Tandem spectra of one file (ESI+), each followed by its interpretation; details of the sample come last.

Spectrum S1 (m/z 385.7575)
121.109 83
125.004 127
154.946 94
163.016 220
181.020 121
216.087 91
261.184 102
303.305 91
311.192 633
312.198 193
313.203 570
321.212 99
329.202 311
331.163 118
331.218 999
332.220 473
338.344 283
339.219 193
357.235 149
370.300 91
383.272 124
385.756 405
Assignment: No confident match or formula. Retention 7.6 min.

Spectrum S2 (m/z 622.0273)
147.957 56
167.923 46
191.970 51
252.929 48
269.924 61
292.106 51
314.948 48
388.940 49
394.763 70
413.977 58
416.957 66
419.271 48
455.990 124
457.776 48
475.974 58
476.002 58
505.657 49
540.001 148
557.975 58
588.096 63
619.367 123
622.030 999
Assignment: Unknown. Retention 7.7 min.

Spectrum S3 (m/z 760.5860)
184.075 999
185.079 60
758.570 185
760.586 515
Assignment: PC 34:1, C42H82NO8P, [M+H]+; phosphatidylcholine by its class-specific fragments. Only the total of carbons and double bonds is known. Retention 7.8 min.

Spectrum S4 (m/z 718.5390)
184.077 76 C12H10NO+
308.294 47 C20H38NO+
577.519 999 C37H69O4+
578.525 305
579.532 66
718.541 297 C39H77NO8P+ (precursor)
Assignment: The ion is C39H77NO8P+. Likely class: Glycerophospholipids. Retention 7.8 min.

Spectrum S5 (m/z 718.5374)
184.074 125
313.275 40 C19H37O3+
577.521 999 C37H69O4+
578.525 359
579.523 75
718.540 382 C39H77NO8P+ (precursor)
Assignment: The ion is C39H77NO8P+. Likely class: Glycerophospholipids. Retention 7.8 min.

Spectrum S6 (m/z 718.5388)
184.073 139 C5H15NO4P+
265.256 52 C18H33O+
577.518 999 C37H69O4+
578.524 441
579.524 78
718.537 422 C39H77NO8P+ (precursor)
Assignment: The ion is C39H77NO8P+. Likely class: Glycerophospholipids. Retention 7.8 min.

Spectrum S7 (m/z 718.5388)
95.087 40 C7H11+
184.070 47
265.259 55
308.296 46 C20H38NO+
339.292 44 C21H39O3+
577.520 999 C37H69O4+
578.521 379
579.519 42 C33H72O5P+
718.536 315 C39H77NO8P+ (precursor)
Assignment: Fragments are those of a phosphatidylethanolamine. Mass fits PE 34:1, C39H76NO8P, as [M+H]+. Retention 7.9 min.

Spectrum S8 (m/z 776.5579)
79.055 96 C6H7+
86.096 74 C5H12N+
125.000 111 C2H6O4P+
146.983 176
184.075 999
274.087 61
294.326 74
307.303 107 C21H39O+
385.273 399
386.280 190 C21H41NO3P+
392.295 151
476.316 83 C24H47NO6P+
478.335 57 C24H49NO6P+
508.301 59
575.507 61 C37H67O4+
591.495 56
597.490 111
635.541 60 C43H71O3+
721.479 98
723.498 100
774.532 57
776.568 402 C45H79NO7P+ (precursor)
Assignment: The ion is C45H79NO7P+. Likely class: Glycerophospholipids. Retention 7.9 min.

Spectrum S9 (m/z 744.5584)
86.095 66 C5H12N+
146.985 61 C4H4O4P+
184.075 999
185.077 62
264.178 53 C19H22N+
265.250 104
339.313 44
494.326 46 C24H49NO7P+
578.527 40
603.538 424 C39H71O4+
604.529 173
605.554 206 C39H73O4+
606.567 84
728.535 57
729.510 54
730.556 128
732.557 75
733.563 82
735.560 52
741.531 73
742.554 42
Assignment: The ion is C41H79NO8P+. Likely class: Glycerophospholipids. Retention 8.1 min.

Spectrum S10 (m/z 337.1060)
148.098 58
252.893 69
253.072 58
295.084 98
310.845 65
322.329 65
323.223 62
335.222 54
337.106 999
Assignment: No annotation. Retention 8.2 min.

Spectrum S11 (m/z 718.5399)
184.076 89
577.520 999 C37H69O4+
578.527 382 C33H73NO4P+
579.531 62
718.536 291 C39H77NO8P+ (precursor)
Assignment: The ion is C39H77NO8P+. Likely class: Glycerophospholipids. Retention 8.4 min.

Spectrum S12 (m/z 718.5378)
184.075 94
239.242 42
265.254 47 C18H33O+
308.296 50 C20H38NO+
577.522 999 C37H69O4+
578.522 365
579.526 101
718.538 307 C39H77NO8P+ (precursor)
Assignment: The ion is C39H77NO8P+. Likely class: Glycerophospholipids. Retention 8.4 min.

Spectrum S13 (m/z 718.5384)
184.073 92 C5H15NO4P+
282.278 45 C18H36NO+
577.523 999 C37H69O4+
578.525 427
579.529 89
718.541 410 C39H77NO8P+ (precursor)
Assignment: The ion is C39H77NO8P+. Likely class: Glycerophospholipids. Retention 8.4 min.

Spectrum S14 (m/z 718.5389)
184.075 76
282.277 46 C18H36NO+
308.293 43 C20H38NO+
313.275 44 C19H37O3+
577.517 999
578.523 375
579.530 59
718.539 250 C39H77NO8P+ (precursor)
Assignment: The ion is C39H77NO8P+. Likely class: Glycerophospholipids. Retention 8.4 min.

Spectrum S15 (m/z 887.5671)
184.082 114
269.227 48 C20H29+
341.302 225
342.310 70
625.521 47
627.534 999
628.442 49
628.538 346
629.549 131
701.560 91
703.552 49
Assignment: Likely formula C47H83O13P ([M+H]+, ion C47H84O13P+). Likely class: Glycerophospholipids. Retention 8.5 min.

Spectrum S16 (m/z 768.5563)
93.070 77 C7H9+
119.083 60
184.043 61
184.075 429
186.080 117
203.178 88 C15H23+
269.234 99
310.323 96
330.275 94
341.306 140 C21H41O3+
597.493 65
626.535 120
627.469 104
627.538 999 C41H71O4+
628.543 519 C37H75NO4P+
629.542 127
733.557 75
754.535 57 C42H77NO8P+ loss of CH2
764.601 131
765.534 73
766.618 82
768.561 783 C43H79NO8P+ (precursor)
Assignment: The ion is C43H79NO8P+. Likely class: Glycerophospholipids. Retention 8.5 min.

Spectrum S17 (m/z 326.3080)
85.100 150 C6H13+
86.100 44
90.987 42
103.080 56
107.086 42 C8H11+
109.097 63
111.117 45 C8H15+
113.137 75
125.094 42
131.113 45
149.132 42 C11H17+
195.186 63
203.069 51
238.879 56
264.247 47
267.139 49
267.271 542 C18H35O+ loss of C2H5NO
285.281 999 C18H37O2+ loss of C2H3N
286.286 162
287.286 56
303.289 316
326.305 84 C20H40NO2+ (precursor)
Assignment: The ion is C20H40NO2+. Retention 8.6 min.

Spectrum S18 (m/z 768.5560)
95.085 79 C7H11+
178.125 92 C11H16NO+
184.076 482
185.074 94
187.079 67
195.009 115
264.271 74 C18H34N+
267.271 101 C18H35O+
324.191 69
330.276 76
341.307 358 C21H41O3+
577.518 108
589.403 72
627.535 999 C41H71O4+
628.543 395 C37H75NO4P+
629.548 69
709.513 99 C41H74O7P+ loss of C2H5NO
755.552 69
764.620 182
765.536 79
766.554 154
768.551 817 C43H79NO8P+ (precursor)
Assignment: The ion is C43H79NO8P+. Likely class: Glycerophospholipids. Retention 8.6 min.

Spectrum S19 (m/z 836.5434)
184.075 564
185.077 43
341.310 55
354.299 44 C21H40NO3+
385.272 79
651.535 999
652.537 436
653.547 158
654.544 64
655.566 80
656.575 62
834.581 110
836.545 274 C46H79NO10P+ (precursor)
Assignment: PS 40:6, C46H78NO10P, [M+H]+; phosphatidylserine by its class-specific fragments. Retention 8.7 min.

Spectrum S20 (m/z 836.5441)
184.074 387
267.268 50 C18H35O+
341.306 75 C21H41O3+
651.421 47 C33H64O10P+
651.535 999
652.468 48
652.538 496
653.544 113
654.551 41
655.569 144 C43H75O4+
834.596 144
836.541 355 C46H79NO10P+ (precursor)
Assignment: Level 3: PS 40:6 | C46H78NO10P | [M+H]+. Sum composition; the individual chains are not resolved. Retention 8.7 min.

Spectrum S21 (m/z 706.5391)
125.001 55 C2H6O4P+
184.075 999
185.078 51
706.540 804 C38H77NO8P+ (precursor)
Assignment: Level 3: PC 30:0 | C38H76NO8P | [M+H]+. Retention 8.7 min.

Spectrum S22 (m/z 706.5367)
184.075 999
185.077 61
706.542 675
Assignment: [M+H]+ of PC 30:0, C38H76NO8P (rule-based lipid annotation). Sum composition; the individual chains are not resolved. Retention 8.8 min.

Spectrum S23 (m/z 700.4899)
125.001 57 C2H6O4P+
184.075 999
185.078 54
700.491 268 C38H71NO8P+ (precursor)
Assignment: Fragments are those of a phosphatidylcholine. Mass fits PC 30:3, C38H70NO8P, as [M+H]+. Retention 8.8 min.

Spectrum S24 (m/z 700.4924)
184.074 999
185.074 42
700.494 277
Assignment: phosphatidylcholine; PC 30:3; C38H70NO8P; [M+H]+. Sum composition; the individual chains are not resolved. Retention 8.8 min.

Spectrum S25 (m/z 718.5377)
184.075 255
308.294 65 C20H38NO+
577.518 999 C37H69O4+
578.521 309
579.535 72
718.543 382 C39H77NO8P+ (precursor)
Assignment: The ion is C39H77NO8P+. Likely class: Glycerophospholipids. Retention 8.9 min.

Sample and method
Source: Mus musculus
Acquired on: Bruker impact HD (Q-TOF)
Preparation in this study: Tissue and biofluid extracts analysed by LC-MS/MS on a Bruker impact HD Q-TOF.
Study design: Metabolomics of maternal and fetal tissues and biofluids in a mouse maternal immune stimulation (MIA) model at embryonic day 17.5. Dams were injected with saline or poly(I:C), and many organs were sampled to study the fetomaternal metabolome and the microbiome's role.
Treatment: poly(I:C) (maternal immune stimulation)
Material: fetal brain
Time: embryonic day 17.5
Title: Maternal and fetal metabolites during MIA (mouse) E17.5
Keywords: Microbiome, pregnancy, fetomaternal
